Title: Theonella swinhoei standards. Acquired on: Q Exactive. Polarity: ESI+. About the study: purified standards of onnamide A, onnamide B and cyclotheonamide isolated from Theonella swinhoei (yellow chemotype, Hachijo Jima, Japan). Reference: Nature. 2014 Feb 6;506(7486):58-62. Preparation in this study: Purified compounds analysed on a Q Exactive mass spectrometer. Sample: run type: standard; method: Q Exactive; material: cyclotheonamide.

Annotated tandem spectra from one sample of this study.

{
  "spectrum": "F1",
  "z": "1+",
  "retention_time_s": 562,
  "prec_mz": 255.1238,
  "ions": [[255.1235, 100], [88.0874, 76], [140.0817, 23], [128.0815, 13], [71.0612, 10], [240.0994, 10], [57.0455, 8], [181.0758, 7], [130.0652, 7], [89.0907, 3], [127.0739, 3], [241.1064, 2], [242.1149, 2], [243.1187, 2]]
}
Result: Level 4: C14H14N4O | [M+H]+.
Peak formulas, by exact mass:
  m/z 57.0455 C2H5N2+ loss of C12H10N2O
  m/z 71.0612 C3H7N2+ loss of C11H8N2O
  m/z 128.0815 C5H10N3O+ loss of C9H5N
  m/z 130.0652 C9H8N+ loss of C5H7N3O
  m/z 140.0817 C6H10N3O+ loss of C8H5N
  m/z 181.0758 C12H9N2+ loss of C2H6N2O
  m/z 255.1235 precursor

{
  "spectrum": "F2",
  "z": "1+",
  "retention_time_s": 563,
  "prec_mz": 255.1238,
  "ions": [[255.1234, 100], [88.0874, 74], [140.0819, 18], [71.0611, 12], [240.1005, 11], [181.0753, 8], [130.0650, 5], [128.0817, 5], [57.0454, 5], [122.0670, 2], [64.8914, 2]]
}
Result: Best formula C14H14N4O as [M+H]+; not identified further.
Peak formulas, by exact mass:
  m/z 57.0454 C2H5N2+ loss of C12H10N2O
  m/z 71.0611 C3H7N2+ loss of C11H8N2O
  m/z 128.0817 C5H10N3O+ loss of C9H5N
  m/z 130.0650 C9H8N+ loss of C5H7N3O
  m/z 140.0819 C6H10N3O+ loss of C8H5N
  m/z 240.1005 C13H12N4O+•
  m/z 255.1234 precursor

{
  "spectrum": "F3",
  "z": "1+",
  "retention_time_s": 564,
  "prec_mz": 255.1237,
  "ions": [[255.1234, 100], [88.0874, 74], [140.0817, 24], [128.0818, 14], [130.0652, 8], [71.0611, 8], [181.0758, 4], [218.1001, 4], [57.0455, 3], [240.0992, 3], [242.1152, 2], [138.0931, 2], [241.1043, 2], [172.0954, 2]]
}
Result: Formula only (level 4): C14H14N4O, [M+H]+.
Peak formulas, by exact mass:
  m/z 57.0455 C2H5N2+ loss of C12H10N2O
  m/z 71.0611 C3H7N2+ loss of C11H8N2O
  m/z 128.0818 C5H10N3O+ loss of C9H5N
  m/z 130.0652 C9H8N+ loss of C5H7N3O
  m/z 140.0817 C6H10N3O+ loss of C8H5N
  m/z 181.0758 C12H9N2+ loss of C2H6N2O
  m/z 255.1234 precursor

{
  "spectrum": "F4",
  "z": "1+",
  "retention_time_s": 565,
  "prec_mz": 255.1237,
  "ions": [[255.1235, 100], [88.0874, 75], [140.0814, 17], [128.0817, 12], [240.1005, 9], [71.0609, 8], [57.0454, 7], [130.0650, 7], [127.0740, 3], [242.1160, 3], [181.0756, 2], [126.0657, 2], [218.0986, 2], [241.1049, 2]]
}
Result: Formula C14H14N4O ([M+H]+), rings plus double bonds: 10. No structure assigned.
Peak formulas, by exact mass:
  m/z 57.0454 C2H5N2+ loss of C12H10N2O
  m/z 71.0609 C3H7N2+ loss of C11H8N2O
  m/z 128.0817 C5H10N3O+ loss of C9H5N
  m/z 130.0650 C9H8N+ loss of C5H7N3O
  m/z 140.0814 C6H10N3O+ loss of C8H5N
  m/z 240.1005 C13H12N4O+•
  m/z 255.1235 precursor

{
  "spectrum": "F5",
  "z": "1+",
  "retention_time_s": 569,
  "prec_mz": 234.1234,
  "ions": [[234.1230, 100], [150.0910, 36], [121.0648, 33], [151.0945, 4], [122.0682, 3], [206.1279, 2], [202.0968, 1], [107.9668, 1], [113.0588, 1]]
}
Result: Ion C12H16N3O2+, likely [M+H]+ of C12H15N3O2; structure open. Estimated probability 0.96.
Peak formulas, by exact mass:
  m/z 121.0648 C8H9O+ loss of C4H7N3O
  m/z 150.0910 C9H12NO+ loss of C3H4N2O
  m/z 234.1230 precursor

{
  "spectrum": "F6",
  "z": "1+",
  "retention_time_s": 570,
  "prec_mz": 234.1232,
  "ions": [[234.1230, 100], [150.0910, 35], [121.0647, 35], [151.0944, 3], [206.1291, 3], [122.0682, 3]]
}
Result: Ion C12H16N3O2+, likely [M+H]+ of C12H15N3O2; structure open. Estimated probability 0.96.
Peak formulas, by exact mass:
  m/z 121.0647 C8H9O+ loss of C4H7N3O
  m/z 150.0910 C9H12NO+ loss of C3H4N2O
  m/z 206.1291 C11H16N3O+ loss of CO
  m/z 234.1230 precursor

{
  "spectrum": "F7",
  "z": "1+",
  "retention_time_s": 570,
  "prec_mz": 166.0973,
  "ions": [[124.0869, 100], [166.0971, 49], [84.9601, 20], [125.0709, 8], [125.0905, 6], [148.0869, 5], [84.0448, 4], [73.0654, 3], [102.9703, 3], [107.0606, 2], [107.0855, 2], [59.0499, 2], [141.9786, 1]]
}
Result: Ion C8H12N3O+, likely [M+H]+ of C8H11N3O; structure open. Class: Organonitrogen compounds. Estimated probability 0.97.
Ranked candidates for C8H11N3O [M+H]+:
  N-(4,6-dimethylpyrimidin-2-yl)acetamide, CC(=O)Nc1nc(C)cc(C)n1, p=0.05
  N-(2,5-dimethylpyrimidin-4-yl)acetamide, CC(=O)Nc1nc(C)ncc1C (in silico), p=0.05
  none of these, p=0.90
Peak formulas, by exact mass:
  m/z 124.0869 C6H10N3+ loss of C2H2O
  m/z 125.0709 C6H9N2O+ loss of C2H3N
  m/z 148.0869 C8H10N3+ loss of H2O
  m/z 166.0971 precursor

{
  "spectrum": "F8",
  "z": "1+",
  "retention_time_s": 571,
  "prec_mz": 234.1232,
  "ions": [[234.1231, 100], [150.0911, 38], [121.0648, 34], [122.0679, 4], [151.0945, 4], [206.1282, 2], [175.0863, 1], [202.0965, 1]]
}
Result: Ion C12H16N3O2+, likely [M+H]+ of C12H15N3O2; structure open. Estimated probability 0.96.
Peak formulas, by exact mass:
  m/z 121.0648 C8H9O+ loss of C4H7N3O
  m/z 150.0911 C9H12NO+ loss of C3H4N2O
  m/z 234.1231 precursor

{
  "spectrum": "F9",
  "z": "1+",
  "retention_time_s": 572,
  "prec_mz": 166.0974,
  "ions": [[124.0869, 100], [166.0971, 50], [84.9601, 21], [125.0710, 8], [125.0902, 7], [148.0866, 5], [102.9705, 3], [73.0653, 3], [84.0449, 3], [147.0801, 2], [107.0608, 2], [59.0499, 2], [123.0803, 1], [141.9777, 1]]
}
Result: Ion C8H12N3O+, likely [M+H]+ of C8H11N3O; structure open. Estimated probability 0.97.
Ranked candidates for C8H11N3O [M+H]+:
  N-(4,6-dimethylpyrimidin-2-yl)acetamide, CC(=O)Nc1nc(C)cc(C)n1, p=0.05
  N-(2,5-dimethylpyrimidin-4-yl)acetamide, CC(=O)Nc1nc(C)ncc1C (in silico), p=0.05
  none of these, p=0.90
Peak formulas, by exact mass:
  m/z 124.0869 C6H10N3+ loss of C2H2O
  m/z 125.0710 C6H9N2O+ loss of C2H3N
  m/z 148.0866 C8H10N3+ loss of H2O
  m/z 166.0971 precursor

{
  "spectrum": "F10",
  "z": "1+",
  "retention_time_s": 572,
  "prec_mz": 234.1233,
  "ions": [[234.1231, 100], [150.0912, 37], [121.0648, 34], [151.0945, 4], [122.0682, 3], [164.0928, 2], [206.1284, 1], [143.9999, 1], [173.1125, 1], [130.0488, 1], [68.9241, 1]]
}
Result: Ion C12H16N3O2+, likely [M+H]+ of C12H15N3O2; structure open. Estimated probability 0.96.
Peak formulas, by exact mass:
  m/z 121.0648 C8H9O+ loss of C4H7N3O
  m/z 150.0912 C9H12NO+ loss of C3H4N2O
  m/z 234.1231 precursor

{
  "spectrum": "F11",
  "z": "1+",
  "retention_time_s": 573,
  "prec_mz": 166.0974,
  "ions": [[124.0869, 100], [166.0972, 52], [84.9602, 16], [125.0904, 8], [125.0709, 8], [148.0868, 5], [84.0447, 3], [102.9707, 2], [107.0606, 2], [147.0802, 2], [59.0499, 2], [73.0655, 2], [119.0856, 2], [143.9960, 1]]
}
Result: Ion C8H12N3O+, likely [M+H]+ of C8H11N3O; structure open. Class: Organonitrogen compounds. Estimated probability 0.98.
Ranked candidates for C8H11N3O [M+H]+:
  N-(4,6-dimethylpyrimidin-2-yl)acetamide, CC(=O)Nc1nc(C)cc(C)n1, p=0.05
  N-(2,5-dimethylpyrimidin-4-yl)acetamide, CC(=O)Nc1nc(C)ncc1C (in silico), p=0.05
  none of these, p=0.90
Peak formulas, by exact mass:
  m/z 124.0869 C6H10N3+ loss of C2H2O
  m/z 125.0709 C6H9N2O+ loss of C2H3N
  m/z 148.0868 C8H10N3+ loss of H2O
  m/z 166.0972 precursor

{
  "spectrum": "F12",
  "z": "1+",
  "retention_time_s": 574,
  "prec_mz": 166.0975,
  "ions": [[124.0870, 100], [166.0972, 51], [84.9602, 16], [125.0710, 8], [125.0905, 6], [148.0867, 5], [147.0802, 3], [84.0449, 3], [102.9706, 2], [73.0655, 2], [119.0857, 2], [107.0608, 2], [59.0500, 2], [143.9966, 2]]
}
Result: Ion C8H12N3O+, likely [M+H]+ of C8H11N3O; structure open. Estimated probability 0.97.
Ranked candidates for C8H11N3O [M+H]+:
  N-(4,6-dimethylpyrimidin-2-yl)acetamide, CC(=O)Nc1nc(C)cc(C)n1, p=0.05
  N-(2,5-dimethylpyrimidin-4-yl)acetamide, CC(=O)Nc1nc(C)ncc1C (in silico), p=0.05
  none of these, p=0.90
Peak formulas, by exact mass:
  m/z 124.0870 C6H10N3+ loss of C2H2O
  m/z 125.0710 C6H9N2O+ loss of C2H3N
  m/z 148.0867 C8H10N3+ loss of H2O
  m/z 166.0972 precursor

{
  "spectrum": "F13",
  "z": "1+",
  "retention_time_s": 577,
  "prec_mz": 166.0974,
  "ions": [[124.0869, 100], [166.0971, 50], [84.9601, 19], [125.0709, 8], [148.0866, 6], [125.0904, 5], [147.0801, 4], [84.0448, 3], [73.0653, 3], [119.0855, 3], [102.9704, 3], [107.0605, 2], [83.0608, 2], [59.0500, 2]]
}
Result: Ion C8H12N3O+, likely [M+H]+ of C8H11N3O; structure open. Class: Organonitrogen compounds. Estimated probability 0.97.
Ranked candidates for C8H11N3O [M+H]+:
  N-(4,6-dimethylpyrimidin-2-yl)acetamide, CC(=O)Nc1nc(C)cc(C)n1, p=0.05
  N-(2,5-dimethylpyrimidin-4-yl)acetamide, CC(=O)Nc1nc(C)ncc1C (in silico), p=0.05
  none of these, p=0.90
Peak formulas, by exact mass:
  m/z 124.0869 C6H10N3+ loss of C2H2O
  m/z 125.0709 C6H9N2O+ loss of C2H3N
  m/z 148.0866 C8H10N3+ loss of H2O
  m/z 166.0971 precursor

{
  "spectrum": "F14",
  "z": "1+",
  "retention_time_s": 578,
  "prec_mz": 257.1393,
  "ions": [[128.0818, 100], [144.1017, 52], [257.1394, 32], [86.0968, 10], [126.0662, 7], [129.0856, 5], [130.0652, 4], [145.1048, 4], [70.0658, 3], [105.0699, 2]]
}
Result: Formula only (level 4): C14H16N4O, [M+H]+.
Peak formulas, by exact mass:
  m/z 86.0968 C5H12N+ loss of C9H5N3O
  m/z 126.0662 C5H8N3O+ loss of C9H9N
  m/z 128.0818 C5H10N3O+ loss of C9H7N
  m/z 130.0652 C9H8N+ loss of C5H9N3O
  m/z 257.1394 precursor

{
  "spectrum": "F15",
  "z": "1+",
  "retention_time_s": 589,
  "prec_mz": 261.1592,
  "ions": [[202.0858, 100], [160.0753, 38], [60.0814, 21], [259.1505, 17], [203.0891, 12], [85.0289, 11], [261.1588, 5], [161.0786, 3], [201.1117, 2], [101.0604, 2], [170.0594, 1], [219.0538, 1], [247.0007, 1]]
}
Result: Ion formula C15H21N2O2+; adduct and structure open. Estimated probability 1.00.
Peak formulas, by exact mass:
  m/z 60.0814 C3H10N+
  m/z 85.0289 C4H5O2+ loss of C11H16N2
  m/z 160.0753 C10H10NO+ loss of C5H11NO
  m/z 202.0858 C12H12NO2+ loss of C3H9N
  m/z 261.1588 precursor

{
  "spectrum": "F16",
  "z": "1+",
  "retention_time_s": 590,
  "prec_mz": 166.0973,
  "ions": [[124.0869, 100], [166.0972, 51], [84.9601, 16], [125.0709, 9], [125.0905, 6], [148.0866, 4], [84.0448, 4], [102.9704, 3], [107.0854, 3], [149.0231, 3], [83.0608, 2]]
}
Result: Ion C8H12N3O+, likely [M+H]+ of C8H11N3O; structure open. Estimated probability 0.98.
Ranked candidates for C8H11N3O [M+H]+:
  N-(4,6-dimethylpyrimidin-2-yl)acetamide, CC(=O)Nc1nc(C)cc(C)n1, p=0.05
  N-(2,5-dimethylpyrimidin-4-yl)acetamide, CC(=O)Nc1nc(C)ncc1C (in silico), p=0.05
  none of these, p=0.90
Peak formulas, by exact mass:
  m/z 124.0869 C6H10N3+ loss of C2H2O
  m/z 125.0709 C6H9N2O+ loss of C2H3N
  m/z 148.0866 C8H10N3+ loss of H2O
  m/z 166.0972 precursor

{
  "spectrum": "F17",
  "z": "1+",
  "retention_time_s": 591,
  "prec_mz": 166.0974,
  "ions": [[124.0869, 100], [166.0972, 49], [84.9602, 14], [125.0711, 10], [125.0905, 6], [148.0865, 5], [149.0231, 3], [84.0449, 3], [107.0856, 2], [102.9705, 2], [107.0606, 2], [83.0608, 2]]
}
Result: Ion C8H12N3O+, likely [M+H]+ of C8H11N3O; structure open. Estimated probability 0.98.
Ranked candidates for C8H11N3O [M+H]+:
  N-(4,6-dimethylpyrimidin-2-yl)acetamide, CC(=O)Nc1nc(C)cc(C)n1, p=0.05
  N-(2,5-dimethylpyrimidin-4-yl)acetamide, CC(=O)Nc1nc(C)ncc1C (in silico), p=0.05
  none of these, p=0.90
Peak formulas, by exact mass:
  m/z 124.0869 C6H10N3+ loss of C2H2O
  m/z 125.0711 C6H9N2O+ loss of C2H3N
  m/z 148.0865 C8H10N3+ loss of H2O
  m/z 166.0972 precursor

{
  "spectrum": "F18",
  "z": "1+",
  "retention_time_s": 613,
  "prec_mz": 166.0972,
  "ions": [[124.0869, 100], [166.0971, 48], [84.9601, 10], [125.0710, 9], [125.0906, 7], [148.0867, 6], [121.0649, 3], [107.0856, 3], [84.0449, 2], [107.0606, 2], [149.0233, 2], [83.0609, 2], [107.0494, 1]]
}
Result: Ion formula C8H12N3O+; adduct and structure open. Estimated probability 1.00.
Peak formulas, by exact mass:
  m/z 124.0869 C6H10N3+ loss of C2H2O
  m/z 125.0710 C6H9N2O+ loss of C2H3N
  m/z 148.0867 C8H10N3+ loss of H2O
  m/z 166.0971 precursor

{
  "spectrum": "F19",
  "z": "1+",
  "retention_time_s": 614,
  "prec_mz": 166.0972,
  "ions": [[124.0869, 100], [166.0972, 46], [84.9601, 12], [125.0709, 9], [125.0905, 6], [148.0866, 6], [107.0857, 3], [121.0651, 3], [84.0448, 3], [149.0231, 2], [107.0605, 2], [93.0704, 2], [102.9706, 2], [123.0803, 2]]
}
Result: Ion C8H12N3O+, likely [M+H]+ of C8H11N3O; structure open. Estimated probability 0.98.
Ranked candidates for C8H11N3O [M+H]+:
  N-(4,6-dimethylpyrimidin-2-yl)acetamide, CC(=O)Nc1nc(C)cc(C)n1, p=0.05
  N-(2,5-dimethylpyrimidin-4-yl)acetamide, CC(=O)Nc1nc(C)ncc1C (in silico), p=0.05
  none of these, p=0.90
Peak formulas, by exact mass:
  m/z 124.0869 C6H10N3+ loss of C2H2O
  m/z 125.0709 C6H9N2O+ loss of C2H3N
  m/z 148.0866 C8H10N3+ loss of H2O
  m/z 166.0972 precursor

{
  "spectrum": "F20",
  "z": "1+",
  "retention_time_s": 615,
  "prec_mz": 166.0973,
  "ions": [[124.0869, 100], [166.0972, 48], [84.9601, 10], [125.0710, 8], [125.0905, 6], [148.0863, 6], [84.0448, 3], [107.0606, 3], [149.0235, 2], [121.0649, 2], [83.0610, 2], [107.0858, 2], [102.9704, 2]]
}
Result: Ion C8H12N3O+, likely [M+H]+ of C8H11N3O; structure open. Class: Organonitrogen compounds. Estimated probability 0.98.
Ranked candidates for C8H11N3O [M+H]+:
  N-(4,6-dimethylpyrimidin-2-yl)acetamide, CC(=O)Nc1nc(C)cc(C)n1, p=0.05
  N-(2,5-dimethylpyrimidin-4-yl)acetamide, CC(=O)Nc1nc(C)ncc1C (in silico), p=0.05
  none of these, p=0.90
Peak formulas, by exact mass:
  m/z 124.0869 C6H10N3+ loss of C2H2O
  m/z 125.0710 C6H9N2O+ loss of C2H3N
  m/z 148.0863 C8H10N3+ loss of H2O
  m/z 166.0972 precursor
